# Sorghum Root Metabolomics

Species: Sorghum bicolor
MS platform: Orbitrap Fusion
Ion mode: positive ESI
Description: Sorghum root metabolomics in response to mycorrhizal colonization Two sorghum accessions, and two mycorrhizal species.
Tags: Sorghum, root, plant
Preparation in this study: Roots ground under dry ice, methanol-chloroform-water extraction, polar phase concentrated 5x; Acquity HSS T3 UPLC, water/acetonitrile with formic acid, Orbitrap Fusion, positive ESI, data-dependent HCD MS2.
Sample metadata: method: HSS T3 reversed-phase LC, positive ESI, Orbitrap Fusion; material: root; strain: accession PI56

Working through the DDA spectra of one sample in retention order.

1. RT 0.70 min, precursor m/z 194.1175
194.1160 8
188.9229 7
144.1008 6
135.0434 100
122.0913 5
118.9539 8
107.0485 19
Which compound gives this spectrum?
The ion is C11H16NO2+. Estimated probability 0.99.
Peak assignments: 107.0485 C7H7O+ (loss of C4H9NO); 135.0434 C8H7O2+ (loss of C3H9N); 144.1008 C7H14NO2+ (loss of C4H2); 194.1160 C11H16NO2+ precursor

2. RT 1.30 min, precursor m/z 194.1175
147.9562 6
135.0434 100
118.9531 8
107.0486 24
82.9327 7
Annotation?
The ion is C11H16NO2+. Estimated probability 0.99.
Peak assignments: 107.0486 C7H7O+ (loss of C4H9NO); 135.0434 C8H7O2+ (loss of C3H9N)

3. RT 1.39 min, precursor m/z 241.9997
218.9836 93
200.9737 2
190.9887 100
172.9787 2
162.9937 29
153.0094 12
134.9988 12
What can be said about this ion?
No confident match or formula.

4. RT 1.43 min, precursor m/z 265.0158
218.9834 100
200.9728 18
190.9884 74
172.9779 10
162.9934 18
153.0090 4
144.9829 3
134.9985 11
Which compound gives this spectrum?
Unassigned.

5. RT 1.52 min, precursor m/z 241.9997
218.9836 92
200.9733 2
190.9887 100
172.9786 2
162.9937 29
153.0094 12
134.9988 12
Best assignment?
No annotation.

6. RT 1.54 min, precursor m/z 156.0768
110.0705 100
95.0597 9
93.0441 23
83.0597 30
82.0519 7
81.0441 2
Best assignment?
histidine, C6H9N3O2, [M+H]+, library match (level 2). SMILES NC(Cc1c[nH]cn1)C(=O)O Isomers are not excluded. Compound class: Carboxylic acids and derivatives.
Peak assignments: 83.0597 C4H7N2+ (piece *Cc1c[nH]cn1); 93.0441 C5H5N2+ (loss of CH5NO2); 95.0597 C5H7N2+ (loss of CH3NO2); 110.0705 C5H8N3+ histidine immonium

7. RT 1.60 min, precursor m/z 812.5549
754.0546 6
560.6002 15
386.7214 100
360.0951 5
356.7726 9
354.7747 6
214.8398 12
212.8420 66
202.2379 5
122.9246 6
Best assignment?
Not annotated.

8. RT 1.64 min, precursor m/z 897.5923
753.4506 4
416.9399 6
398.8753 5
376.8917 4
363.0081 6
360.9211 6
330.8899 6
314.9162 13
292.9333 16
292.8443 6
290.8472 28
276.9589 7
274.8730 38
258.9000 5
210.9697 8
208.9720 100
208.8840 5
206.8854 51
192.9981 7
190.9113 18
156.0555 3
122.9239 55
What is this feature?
No annotation.

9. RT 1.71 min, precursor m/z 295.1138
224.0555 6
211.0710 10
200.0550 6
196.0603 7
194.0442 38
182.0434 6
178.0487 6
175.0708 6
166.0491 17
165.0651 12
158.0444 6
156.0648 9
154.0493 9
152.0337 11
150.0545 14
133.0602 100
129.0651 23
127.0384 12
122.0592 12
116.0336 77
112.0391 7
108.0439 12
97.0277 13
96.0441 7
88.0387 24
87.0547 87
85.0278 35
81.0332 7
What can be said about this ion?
Likely formula C10H18N2O8 ([M+H]+, ion C10H19N2O8+). Class: Carboxylic acids and derivatives. Estimated probability 1.00.
Peak assignments: 81.0332 C5H5O+; 85.0278 C4H5O2+; 87.0547 C3H7N2O+; 88.0387 C3H6NO2+; 96.0441 C5H6NO+; 97.0277 C5H5O2+; 108.0439 C6H6NO+; 112.0391 C5H6NO2+; 116.0336 C4H6NO3+; 122.0592 C7H8NO+; 127.0384 C6H7O3+; 129.0651 C5H9N2O2+; 133.0602 C4H9N2O3+; 150.0545 C8H8NO2+; 152.0337 C7H6NO3+; 154.0493 C7H8NO3+; 156.0648 C7H10NO3+; 158.0444 C6H8NO4+; 165.0651 C8H9N2O2+; 166.0491 C8H8NO3+; 175.0708 C6H11N2O4+; 178.0487 C9H8NO3+; 182.0434 C8H8NO4+; 194.0442 C9H8NO4+; 196.0603 C9H10NO4+ (loss of CH9NO4); 200.0550 C8H10NO5+ (loss of C2H9NO3); 211.0710 C9H11N2O4+ (loss of CH8O4)
Structure candidates for C10H18N2O8 [M+H]+, most likely first: NC(=O)CC(NC1OC(CO)C(O)C(O)C1O)C(=O)O: 0.14; not listed: 0.86

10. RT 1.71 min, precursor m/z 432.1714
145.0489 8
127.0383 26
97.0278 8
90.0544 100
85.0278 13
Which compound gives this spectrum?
Ion formula probably C15H30NO13+. This ion alone may not settle the call. Estimated probability 0.80.
Peak assignments: 85.0278 C4H5O2+; 90.0544 C3H8NO2+; 97.0278 C5H5O2+; 127.0383 C6H7O3+; 145.0489 C6H9O4+

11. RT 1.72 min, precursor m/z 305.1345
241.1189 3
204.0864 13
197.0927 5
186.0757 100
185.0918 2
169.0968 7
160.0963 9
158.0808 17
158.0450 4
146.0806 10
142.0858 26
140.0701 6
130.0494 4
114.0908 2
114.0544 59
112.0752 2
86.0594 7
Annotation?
Deoxymugineic acid (DMA), C12H20N2O7, [M+H]+, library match (level 2). SMILES O=C(O)C(O)CCNC(CCN1CCC1C(=O)O)C(=O)O. Class: Carboxylic acids and derivatives.
Peak assignments: 86.0594 C4H8NO+; 112.0752 C6H10NO+; 114.0544 C5H8NO2+ (piece *CN1CCC1C(=O)O); 130.0494 C5H8NO3+; 140.0701 C7H10NO2+; 142.0858 C7H12NO2+; 146.0806 C6H12NO3+; 158.0450 C6H8NO4+; 158.0808 C7H12NO3+; 160.0963 C7H14NO3+; 169.0968 C8H13N2O2+; 185.0918 C8H13N2O3+; 186.0757 C8H12NO4+ (piece *C(CCN1CCC1C(=O)O)C(=O)O); 204.0864 C8H14NO5+ (piece *CCC(NCCC(O)C(=O)O)C(=O)O)

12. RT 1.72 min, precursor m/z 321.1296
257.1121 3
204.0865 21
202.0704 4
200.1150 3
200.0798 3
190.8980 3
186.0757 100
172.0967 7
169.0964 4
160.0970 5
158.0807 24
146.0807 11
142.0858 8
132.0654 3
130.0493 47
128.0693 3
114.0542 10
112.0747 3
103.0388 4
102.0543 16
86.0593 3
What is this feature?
Likely formula C12H20N2O8 ([M+H]+, ion C12H21N2O8+). Class: Carboxylic acids and derivatives. Estimated probability 0.98.
Peak assignments: 102.0543 C4H8NO2+; 114.0542 C5H8NO2+; 130.0493 C5H8NO3+; 142.0858 C7H12NO2+; 146.0807 C6H12NO3+; 158.0807 C7H12NO3+; 160.0970 C7H14NO3+; 169.0964 C8H13N2O2+; 172.0967 C8H14NO3+; 186.0757 C8H12NO4+; 202.0704 C8H12NO5+; 204.0865 C8H14NO5+
Structure candidates for C12H20N2O8 [M+H]+, most likely first: 3-epi-3-hydroxy-2'-deoxymugineic acid, O=C(O)C(O)CCNC(CCN1CC(O)C1C(=O)O)C(=O)O: 0.15; not listed: 0.85

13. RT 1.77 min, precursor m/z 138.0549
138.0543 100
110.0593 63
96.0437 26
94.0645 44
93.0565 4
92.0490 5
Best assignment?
The ion is C7H8NO2+. Class: Pyridines and derivatives. Estimated probability 1.00.
Peak assignments: 92.0490 C6H6N+ (loss of CH2O2); 94.0645 C6H8N+ (loss of CO2); 96.0437 C5H6NO+ (loss of C2H2O); 110.0593 C6H8NO+ (loss of CO); 138.0543 C7H8NO2+ precursor

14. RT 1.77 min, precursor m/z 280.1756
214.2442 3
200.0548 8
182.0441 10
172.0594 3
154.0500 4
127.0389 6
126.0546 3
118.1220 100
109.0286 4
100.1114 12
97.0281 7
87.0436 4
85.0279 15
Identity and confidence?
Likely formula C12H25NO6 ([M+H]+, ion C12H26NO6+). Estimated probability 0.95.
Peak assignments: 85.0279 C4H5O2+; 97.0281 C5H5O2+; 100.1114 C6H14N+; 109.0286 C6H5O2+; 118.1220 C6H16NO+; 127.0389 C6H7O3+
Structure candidates for C12H25NO6 [M+H]+, most likely first: CCN(CC)CCOC1OC(CO)C(O)C(O)C1O (in silico): 0.09; 2-(6-aminohexoxy)-6-(hydroxymethyl)oxane-3,4,5-triol, NCCCCCCOC1OC(CO)C(O)C(O)C1O: 0.05; CCCCNCCOC1OC(CO)C(O)C(O)C1O (in silico): 0.03; not listed: 0.83

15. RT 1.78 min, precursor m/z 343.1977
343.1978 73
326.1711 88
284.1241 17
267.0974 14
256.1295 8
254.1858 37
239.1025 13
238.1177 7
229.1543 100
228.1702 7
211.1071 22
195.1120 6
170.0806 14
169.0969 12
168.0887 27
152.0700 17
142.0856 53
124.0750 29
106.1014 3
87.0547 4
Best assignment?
The ion is C15H27N4O5+. Estimated probability 0.94.
Peak assignments: 87.0547 C3H7N2O+; 124.0750 C7H10NO+; 142.0856 C7H12NO2+; 152.0700 C8H10NO2+; 168.0887 C8H12N2O2+•; 169.0969 C8H13N2O2+; 170.0806 C8H12NO3+; 195.1120 C10H15N2O2+; 211.1071 C10H15N2O3+; 228.1702 C11H22N3O2+; 229.1543 C11H21N2O3+; 238.1177 C11H16N3O3+; 239.1025 C11H15N2O4+; 254.1858 C13H24N3O2+ (loss of C2H3NO3); 343.1978 C15H27N4O5+ precursor

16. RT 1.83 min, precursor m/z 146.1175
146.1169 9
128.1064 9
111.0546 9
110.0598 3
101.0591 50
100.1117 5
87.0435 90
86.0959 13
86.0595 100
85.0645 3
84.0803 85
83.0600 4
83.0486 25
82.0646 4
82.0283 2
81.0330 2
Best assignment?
The ion is C7H16NO2+. Class: Fatty Acyls. Estimated probability 1.00.
Peak assignments: 82.0646 C5H8N+ (loss of C2H8O2); 83.0486 C5H7O+ (loss of C2H9NO); 84.0803 C5H10N+ (loss of C2H6O2); 86.0595 C4H8NO+ (loss of C3H8O); 86.0959 C5H12N+ (loss of C2H4O2); 87.0435 C4H7O2+ (loss of C3H9N); 100.1117 C6H14N+ (loss of CH2O2); 101.0591 C5H9O2+ (loss of C2H7N); 128.1064 C7H14NO+ (loss of H2O); 146.1169 C7H16NO2+ precursor

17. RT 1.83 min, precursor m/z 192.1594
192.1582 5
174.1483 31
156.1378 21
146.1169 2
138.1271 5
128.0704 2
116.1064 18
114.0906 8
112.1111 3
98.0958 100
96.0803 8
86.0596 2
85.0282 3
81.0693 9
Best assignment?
Tentative: Triisopropanolamine (C9H21NO3, [M+H]+), CC(O)CN(CC(C)O)CC(C)O, or a close isomer.
Peak assignments: 81.0693 C6H9+; 96.0803 C6H10N+ (loss of C3H12O3); 98.0958 C6H12N+ (loss of C3H10O3); 114.0906 C6H12NO+ (loss of C3H10O2); 116.1064 C6H14NO+ (loss of C3H8O2); 138.1271 C9H16N+ (loss of 3 H2O); 156.1378 C9H18NO+ (loss of 2 H2O); 174.1483 C9H20NO2+ (loss of H2O); 192.1582 C9H22NO3+ precursor

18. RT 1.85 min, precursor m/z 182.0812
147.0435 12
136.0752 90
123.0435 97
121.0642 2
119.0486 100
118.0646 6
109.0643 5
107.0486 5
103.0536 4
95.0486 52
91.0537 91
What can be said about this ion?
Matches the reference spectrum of Tyrosine. Formula C9H11NO3, ion [M+H]+, structure NC(Cc1ccc(O)cc1)C(=O)O. Belongs to Organic acids and derivatives / Carboxylic acids and derivatives.
Peak assignments: 91.0537 C7H7+ benzyl/tropylium; 95.0486 C6H7O+ (piece *c1ccc(O)cc1); 103.0536 C8H7+ (loss of CH5NO3); 118.0646 C8H8N+ (loss of CH2O2 + H2O); 119.0486 C8H7O+ (loss of CH5NO2); 123.0435 C7H7O2+ (loss of C2H5NO); 136.0752 C8H10NO+ tyrosine immonium; 147.0435 C9H7O2+ (loss of H2O + NH3)

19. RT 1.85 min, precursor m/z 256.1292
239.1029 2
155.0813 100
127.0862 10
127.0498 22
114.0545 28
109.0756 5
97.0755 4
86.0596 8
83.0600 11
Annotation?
The ion is C11H18N3O4+. Class: Carboxylic acids and derivatives. Estimated probability 0.96.
Peak assignments: 83.0600 C4H7N2+; 86.0596 C4H8NO+; 97.0755 C5H9N2+; 109.0756 C6H9N2+; 114.0545 C5H8NO2+; 127.0498 C5H7N2O2+; 127.0862 C6H11N2O+; 155.0813 C7H11N2O2+

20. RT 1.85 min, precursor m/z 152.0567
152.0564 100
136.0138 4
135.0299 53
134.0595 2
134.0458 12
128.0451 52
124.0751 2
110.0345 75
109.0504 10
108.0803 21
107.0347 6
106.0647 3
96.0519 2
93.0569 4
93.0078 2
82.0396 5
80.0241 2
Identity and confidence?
guanine, C5H5N5O, [M+H]+, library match (level 2). SMILES N=c1nc(O)c2nc[nH]c2[nH]1. Belongs to Organoheterocyclic compounds > Imidazopyrimidines.
Peak assignments: 109.0504 C4H5N4+ (loss of HNCO); 110.0345 C4H4N3O+ (loss of CH2N2); 134.0458 C5H4N5+ (loss of H2O); 135.0299 C5H3N4O+ (loss of NH3); 152.0564 C5H6N5O+ precursor
